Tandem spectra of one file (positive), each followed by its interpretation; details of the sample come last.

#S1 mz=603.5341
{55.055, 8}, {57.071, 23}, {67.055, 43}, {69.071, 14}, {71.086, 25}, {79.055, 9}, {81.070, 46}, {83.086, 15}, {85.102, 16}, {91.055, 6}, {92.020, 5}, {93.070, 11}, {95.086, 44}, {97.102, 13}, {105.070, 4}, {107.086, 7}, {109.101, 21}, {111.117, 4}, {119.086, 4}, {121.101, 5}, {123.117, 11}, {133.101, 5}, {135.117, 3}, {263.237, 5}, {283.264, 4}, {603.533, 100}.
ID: Ion C39H71O4+, likely [M+H-H2O]+ of C39H72O5; structure open. RT 988 s.
Peaks:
  603.533 C39H71O4+ precursor
  283.264 C18H35O2+
  263.237 C18H31O+
  135.117 C10H15+
  133.101 C10H13+
  123.117 C9H15+
  121.101 C9H13+
  119.086 C9H11+
  111.117 C8H15+
  109.101 C8H13+
  107.086 C8H11+
  105.070 C8H9+
  97.102 C7H13+
  95.086 C7H11+
  93.070 C7H9+
  91.055 C7H7+
  85.102 C6H13+
  83.086 C6H11+
  81.070 C6H9+
  79.055 C6H7+
  71.086 C5H11+
  69.071 C5H9+
  67.055 C5H7+
  57.071 C4H9+
  55.055 C4H7+

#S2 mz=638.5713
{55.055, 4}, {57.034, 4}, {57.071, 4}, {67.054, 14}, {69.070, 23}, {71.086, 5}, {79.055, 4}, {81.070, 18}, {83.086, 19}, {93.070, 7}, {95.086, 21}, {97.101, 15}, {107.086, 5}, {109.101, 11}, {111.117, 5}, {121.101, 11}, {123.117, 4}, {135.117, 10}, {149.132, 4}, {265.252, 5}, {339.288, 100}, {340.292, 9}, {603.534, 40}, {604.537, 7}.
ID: Fragments are those of a diacylglycerol. Mass fits DG 18:1_18:1, C39H72O5, as [M+NH4]+. RT 957 s.
Peaks:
  149.132 C11H17+
  135.117 C10H15+
  123.117 C9H15+
  121.101 C9H13+
  111.117 C8H15+
  109.101 C8H13+
  107.086 C8H11+
  97.101 C7H13+
  95.086 C7H11+
  93.070 C7H9+
  83.086 C6H11+
  81.070 C6H9+
  79.055 C6H7+
  71.086 C5H11+
  69.070 C5H9+
  67.054 C5H7+
  57.071 C4H9+
  57.034 C3H5O+
  55.055 C4H7+

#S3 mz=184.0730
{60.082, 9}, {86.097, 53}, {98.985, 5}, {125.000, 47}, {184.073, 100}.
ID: The ion is C5H15NO4P+. RT 971 s.
Peaks:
  184.073 C5H15NO4P+ precursor
  125.000 C2H6O4P+ (C3H9N lost)
  98.985 H4O4P+ (C5H11N lost)
  86.097 C5H12N+ (H3PO4 lost)
  60.082 C3H10N+

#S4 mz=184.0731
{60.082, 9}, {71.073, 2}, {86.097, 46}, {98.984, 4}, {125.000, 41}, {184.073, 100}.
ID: The ion is C5H15NO4P+. RT 961 s.
Peaks:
  184.073 C5H15NO4P+ precursor
  125.000 C2H6O4P+ (C3H9N lost)
  98.984 H4O4P+ (C5H11N lost)
  86.097 C5H12N+ (H3PO4 lost)
  60.082 C3H10N+

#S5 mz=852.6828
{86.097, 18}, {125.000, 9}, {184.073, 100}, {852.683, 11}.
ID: [M+H]+ of PC O-42:4, C50H94NO7P (rule-based lipid annotation). Sum composition; the individual chains are not resolved. RT 978 s.
Peaks:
  852.683 C50H95NO7P+ precursor
  184.073 C5H15NO4P+
  125.000 C2H6O4P+
  86.097 C5H12N+

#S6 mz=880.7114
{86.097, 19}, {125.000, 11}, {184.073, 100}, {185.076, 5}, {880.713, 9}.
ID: [M+H]+ of PC O-44:4, C52H98NO7P (rule-based lipid annotation). Sum composition; the individual chains are not resolved. RT 984 s.
Peaks:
  880.713 C52H99NO7P+ precursor
  184.073 C5H15NO4P+
  125.000 C2H6O4P+
  86.097 C5H12N+

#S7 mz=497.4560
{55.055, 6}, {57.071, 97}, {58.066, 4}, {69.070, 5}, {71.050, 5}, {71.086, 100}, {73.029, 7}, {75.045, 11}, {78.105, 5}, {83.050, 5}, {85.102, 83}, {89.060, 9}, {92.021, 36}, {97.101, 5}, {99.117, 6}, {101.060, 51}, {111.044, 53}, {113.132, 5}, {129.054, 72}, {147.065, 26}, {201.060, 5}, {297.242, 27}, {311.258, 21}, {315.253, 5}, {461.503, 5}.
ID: The ion is C31H61O4+. Likely class: Fatty Acyls. RT 962 s.
Peaks:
  315.253 C18H35O4+
  311.258 C19H35O3+
  297.242 C18H33O3+
  147.065 C6H11O4+
  129.054 C6H9O3+
  111.044 C6H7O2+
  101.060 C5H9O2+
  99.117 C7H15+
  97.101 C7H13+
  85.102 C6H13+
  83.050 C5H7O+
  75.045 C3H7O2+
  73.029 C3H5O2+
  71.086 C5H11+
  71.050 C4H7O+
  69.070 C5H9+
  57.071 C4H9+
  55.055 C4H7+

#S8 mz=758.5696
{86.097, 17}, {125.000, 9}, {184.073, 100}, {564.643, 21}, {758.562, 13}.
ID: phosphatidylcholine; PC 34:2; C42H80NO8P; [M+H]+. RT 975 s.
Peaks:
  758.562 C42H81NO8P+ precursor
  184.073 C5H15NO4P+
  125.000 C2H6O4P+
  86.097 C5H12N+

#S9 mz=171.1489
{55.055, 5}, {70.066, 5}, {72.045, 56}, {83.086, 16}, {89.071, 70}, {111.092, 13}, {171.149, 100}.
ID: Ion C9H19N2O+, likely [M+H]+ of C9H18N2O; structure open. RT 972 s.
Chance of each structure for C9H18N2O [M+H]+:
  3-Cyclohexyl-1,1-dimethylurea, CN(C)C(=O)NC1CCCCC1, p=0.28
  none of these, p=0.72
Peaks:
  171.149 C9H19N2O+ precursor
  111.092 C6H11N2+ (C3H8O lost)
  89.071 C3H9N2O+ (C6H10 lost)
  83.086 C6H11+ (C3H8N2O lost)
  72.045 C3H6NO+ (C6H13N lost)
  70.066 C4H8N+
  55.055 C4H7+

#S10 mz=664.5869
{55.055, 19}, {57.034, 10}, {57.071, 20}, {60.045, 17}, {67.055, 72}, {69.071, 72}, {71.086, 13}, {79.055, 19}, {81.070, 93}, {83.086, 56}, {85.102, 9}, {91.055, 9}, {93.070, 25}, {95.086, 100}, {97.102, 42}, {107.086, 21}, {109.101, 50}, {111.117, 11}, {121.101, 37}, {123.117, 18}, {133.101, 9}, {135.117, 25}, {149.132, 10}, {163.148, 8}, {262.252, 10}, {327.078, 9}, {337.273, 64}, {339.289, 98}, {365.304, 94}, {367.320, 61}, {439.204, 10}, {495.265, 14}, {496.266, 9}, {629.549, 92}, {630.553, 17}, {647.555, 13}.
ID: The ion is C41H78NO5+. Likely class: Glycerolipids. RT 963 s.
Peaks:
  163.148 C12H19+
  149.132 C11H17+
  135.117 C10H15+
  133.101 C10H13+
  123.117 C9H15+
  121.101 C9H13+
  111.117 C8H15+
  109.101 C8H13+
  107.086 C8H11+
  97.102 C7H13+
  95.086 C7H11+
  93.070 C7H9+
  91.055 C7H7+
  85.102 C6H13+
  83.086 C6H11+
  81.070 C6H9+
  79.055 C6H7+
  71.086 C5H11+
  69.071 C5H9+
  67.055 C5H7+
  57.071 C4H9+
  57.034 C3H5O+
  55.055 C4H7+

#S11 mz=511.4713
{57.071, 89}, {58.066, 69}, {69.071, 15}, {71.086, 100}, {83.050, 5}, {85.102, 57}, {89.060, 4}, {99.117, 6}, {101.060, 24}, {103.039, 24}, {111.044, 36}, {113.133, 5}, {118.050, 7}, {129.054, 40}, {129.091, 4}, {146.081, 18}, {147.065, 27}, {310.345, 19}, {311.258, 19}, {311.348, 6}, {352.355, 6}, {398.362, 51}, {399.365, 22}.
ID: The ion is C32H63O4+. RT 961 s.
Peaks:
  311.258 C19H35O3+
  147.065 C6H11O4+
  129.091 C7H13O2+
  129.054 C6H9O3+
  113.133 C8H17+
  111.044 C6H7O2+
  103.039 C4H7O3+
  101.060 C5H9O2+
  99.117 C7H15+
  85.102 C6H13+
  83.050 C5H7O+
  71.086 C5H11+
  69.071 C5H9+
  57.071 C4H9+

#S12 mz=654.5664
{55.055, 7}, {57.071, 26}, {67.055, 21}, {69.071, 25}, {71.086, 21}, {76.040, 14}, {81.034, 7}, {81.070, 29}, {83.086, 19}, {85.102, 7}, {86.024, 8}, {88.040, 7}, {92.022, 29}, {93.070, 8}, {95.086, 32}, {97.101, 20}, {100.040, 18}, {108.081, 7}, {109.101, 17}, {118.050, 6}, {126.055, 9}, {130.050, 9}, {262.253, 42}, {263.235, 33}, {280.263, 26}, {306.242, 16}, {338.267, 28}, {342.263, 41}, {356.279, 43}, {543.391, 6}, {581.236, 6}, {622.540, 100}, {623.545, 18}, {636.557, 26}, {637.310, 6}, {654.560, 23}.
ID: Tentative composition C39H76NO6+. RT 957 s.
Peaks:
  636.557 C39H74NO5+ (H2O lost)
  622.540 C38H72NO5+ (CH4O lost)
  356.279 C20H38NO4+
  262.253 C18H32N+
  130.050 C5H8NO3+
  126.055 C6H8NO2+
  118.050 C4H8NO3+
  109.101 C8H13+
  108.081 C7H10N+
  100.040 C4H6NO2+
  97.101 C7H13+
  95.086 C7H11+
  93.070 C7H9+
  88.040 C3H6NO2+
  86.024 C3H4NO2+
  85.102 C6H13+
  83.086 C6H11+
  81.070 C6H9+
  81.034 C5H5O+
  76.040 C2H6NO2+
  71.086 C5H11+
  69.071 C5H9+
  67.055 C5H7+
  57.071 C4H9+
  55.055 C4H7+

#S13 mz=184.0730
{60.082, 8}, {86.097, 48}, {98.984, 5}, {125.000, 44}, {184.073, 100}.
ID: The ion is C5H15NO4P+. May be an in-source fragment. RT 986 s.
Peaks:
  184.073 C5H15NO4P+ precursor
  125.000 C2H6O4P+ (C3H9N lost)
  98.984 H4O4P+ (C5H11N lost)
  86.097 C5H12N+ (H3PO4 lost)
  60.082 C3H10N+

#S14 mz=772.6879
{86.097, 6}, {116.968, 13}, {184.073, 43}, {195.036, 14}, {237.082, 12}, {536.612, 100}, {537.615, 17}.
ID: Not annotated. RT 946 s.

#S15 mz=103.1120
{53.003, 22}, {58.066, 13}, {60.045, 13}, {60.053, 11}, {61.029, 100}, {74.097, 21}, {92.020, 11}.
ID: No annotation. RT 953 s.

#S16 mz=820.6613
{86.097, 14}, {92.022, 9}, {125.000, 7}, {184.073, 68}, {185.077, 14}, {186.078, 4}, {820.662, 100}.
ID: No confident match or formula. RT 982 s.

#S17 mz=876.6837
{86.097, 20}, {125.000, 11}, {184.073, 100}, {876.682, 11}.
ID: Lipid: PC O-44:6 (C52H94NO7P, [M+H]+). Only the total of carbons and double bonds is known. RT 957 s.
Peaks:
  876.682 C52H95NO7P+ precursor
  184.073 C5H15NO4P+
  125.000 C2H6O4P+
  86.097 C5H12N+

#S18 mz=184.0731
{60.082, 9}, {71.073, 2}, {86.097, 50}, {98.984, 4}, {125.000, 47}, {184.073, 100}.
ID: The ion is C5H15NO4P+. RT 952 s.
Peaks:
  184.073 C5H15NO4P+ precursor
  125.000 C2H6O4P+ (C3H9N lost)
  98.984 H4O4P+ (C5H11N lost)
  86.097 C5H12N+ (H3PO4 lost)
  60.082 C3H10N+

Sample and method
Organism or sample type: Homo sapiens
MS platform: Q-Exactive MS
Study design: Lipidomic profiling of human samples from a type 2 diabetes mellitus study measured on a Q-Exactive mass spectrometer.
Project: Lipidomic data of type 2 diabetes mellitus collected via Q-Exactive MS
